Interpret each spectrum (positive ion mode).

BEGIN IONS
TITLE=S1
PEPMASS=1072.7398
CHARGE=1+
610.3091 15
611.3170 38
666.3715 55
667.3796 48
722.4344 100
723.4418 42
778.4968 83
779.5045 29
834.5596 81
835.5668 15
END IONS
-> Unassigned. Elutes at 18.8 min. Energy setting: 27.5.

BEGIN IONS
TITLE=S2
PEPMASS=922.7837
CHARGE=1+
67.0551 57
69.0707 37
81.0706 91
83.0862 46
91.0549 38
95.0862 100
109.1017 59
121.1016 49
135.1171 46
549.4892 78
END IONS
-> [M+NH4]+ of TG 56:7, C59H100O6 (rule-based lipid annotation). Only the total of carbons and double bonds is known. Elutes at 19.3 min. Energy setting: 27.5.
Annotated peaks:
- 67.0551: C5H7+
- 69.0707: C5H9+
- 81.0706: C6H9+
- 83.0862: C6H11+
- 91.0549: C7H7+
- 95.0862: C7H11+
- 109.1017: C8H13+
- 121.1016: C9H13+
- 135.1171: C10H15+
- 549.4892: C35H65O4+

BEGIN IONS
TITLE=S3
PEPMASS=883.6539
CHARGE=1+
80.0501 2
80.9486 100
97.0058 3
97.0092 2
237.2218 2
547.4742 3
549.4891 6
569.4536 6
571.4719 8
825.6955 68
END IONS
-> No annotation. Elutes at 19.3 min. Energy setting: 27.5.

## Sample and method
Organism: Homo sapiens
Instrument: Thermo Q Exactive Orbitrap
Sample metadata: extract: hexane phase; time: day 12; material: Adipocyte spheroids; treatment: adipogenic differentiation cocktail; method: hexane phase; reversed phase C18; positive mode; strain: TERT-hWA
Study: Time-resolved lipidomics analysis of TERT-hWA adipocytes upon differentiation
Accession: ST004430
